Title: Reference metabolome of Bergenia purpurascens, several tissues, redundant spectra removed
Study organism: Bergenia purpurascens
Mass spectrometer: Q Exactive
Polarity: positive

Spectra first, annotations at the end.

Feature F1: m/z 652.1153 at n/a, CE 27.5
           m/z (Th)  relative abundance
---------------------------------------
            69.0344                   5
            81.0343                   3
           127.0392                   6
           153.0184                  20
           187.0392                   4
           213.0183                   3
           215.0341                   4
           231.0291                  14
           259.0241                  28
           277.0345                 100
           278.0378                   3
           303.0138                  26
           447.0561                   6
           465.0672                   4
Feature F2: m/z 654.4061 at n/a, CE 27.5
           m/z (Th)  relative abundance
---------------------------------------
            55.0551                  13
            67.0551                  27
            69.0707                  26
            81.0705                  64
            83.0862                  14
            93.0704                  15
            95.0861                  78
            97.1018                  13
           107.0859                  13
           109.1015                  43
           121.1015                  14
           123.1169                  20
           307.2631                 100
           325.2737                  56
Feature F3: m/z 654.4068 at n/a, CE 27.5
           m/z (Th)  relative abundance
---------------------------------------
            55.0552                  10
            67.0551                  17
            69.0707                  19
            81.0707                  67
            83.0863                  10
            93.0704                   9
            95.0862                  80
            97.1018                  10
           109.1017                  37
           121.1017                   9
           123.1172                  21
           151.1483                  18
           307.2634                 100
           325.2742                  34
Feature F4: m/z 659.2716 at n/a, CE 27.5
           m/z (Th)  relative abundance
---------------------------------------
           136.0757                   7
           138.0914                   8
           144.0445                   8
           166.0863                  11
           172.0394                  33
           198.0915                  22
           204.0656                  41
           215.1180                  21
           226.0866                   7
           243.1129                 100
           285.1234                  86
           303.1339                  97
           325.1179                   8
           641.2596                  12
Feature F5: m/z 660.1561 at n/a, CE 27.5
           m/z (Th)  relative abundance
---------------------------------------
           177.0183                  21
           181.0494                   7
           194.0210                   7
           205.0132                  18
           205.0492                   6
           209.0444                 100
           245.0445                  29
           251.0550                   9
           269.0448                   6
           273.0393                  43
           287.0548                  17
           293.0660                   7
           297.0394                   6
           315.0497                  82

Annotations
F1 (652.1153): Ion C27H26NO18+, likely [M+NH4]+ of C27H22O18; structure open. Class: Tannins.
Peak formulas, by exact mass: 69.0344: C4H5O+ | 127.0392: C6H7O3+ | 153.0184: C7H5O4+ | 231.0291: C12H7O5+ | 259.0241: C13H7O6+ | 277.0345: C13H9O7+ | 447.0561: C20H15O12+ | 465.0672: C20H17O13+
F2 (654.4061): Ion C31H60NO13+, likely [M+NH4]+ of C31H56O13; structure open.
Peak formulas, by exact mass: 55.0551: C4H7+ | 67.0551: C5H7+ | 69.0707: C5H9+ | 81.0705: C6H9+ | 83.0862: C6H11+ | 93.0704: C7H9+ | 95.0861: C7H11+ | 97.1018: C7H13+ | 107.0859: C8H11+ | 109.1015: C8H13+ | 121.1015: C9H13+ | 123.1169: C9H15+ | 307.2631: C20H35O2+ | 325.2737: C20H37O3+
F3 (654.4068): Ion C31H60NO13+, likely [M+NH4]+ of C31H56O13; structure open. (p = 0.98).
Peak formulas, by exact mass: 55.0552: C4H7+ | 67.0551: C5H7+ | 69.0707: C5H9+ | 81.0707: C6H9+ | 83.0863: C6H11+ | 93.0704: C7H9+ | 95.0862: C7H11+ | 97.1018: C7H13+ | 109.1017: C8H13+ | 121.1017: C9H13+ | 123.1172: C9H15+ | 151.1483: C11H19+ | 307.2634: C20H35O2+ | 325.2742: C20H37O3+
F4 (659.2716): Ion C35H39N4O9+, likely [M+H]+ of C35H38N4O9; structure open. Class: Tetrapyrroles and derivatives.
Peak formulas, by exact mass: 136.0757: C8H10NO+ | 138.0914: C8H12NO+ | 144.0445: C9H6NO+ | 166.0863: C9H12NO2+ | 172.0394: C10H6NO2+ | 198.0915: C13H12NO+ | 204.0656: C11H10NO3+ | 215.1180: C13H15N2O+ | 226.0866: C14H12NO2+ | 243.1129: C14H15N2O2+ | 285.1234: C16H17N2O3+ | 303.1339: C16H19N2O4+ | 325.1179: C18H17N2O4+ | 641.2596: C35H37N4O8+ loss of H2O
Possible structures for C35H38N4O9 [M+H]+ (probability): COC(=O)C1C(=O)c2c([nH]c(Cc3[nH]c(C=O)c(C)c3CCO)c2C)C1c1[nH]c(C=C2NC(=O)C(C3CO3)=C2C)c(C)c1CCC(=O)O (in silico) 0.10 | none of these 0.90
F5 (660.1561): Ion C30H30NO16+, likely [M+NH4]+ of C30H26O16; structure open.
Peak formulas, by exact mass: 177.0183: C9H5O4+ | 181.0494: C9H9O4+ | 205.0492: C11H9O4+ | 209.0444: C10H9O5+ | 245.0445: C13H9O5+ | 251.0550: C12H11O6+ | 269.0448: C15H9O5+ | 273.0393: C14H9O6+ | 287.0548: C15H11O6+ | 293.0660: C14H13O7+ | 297.0394: C16H9O6+ | 315.0497: C16H11O7+
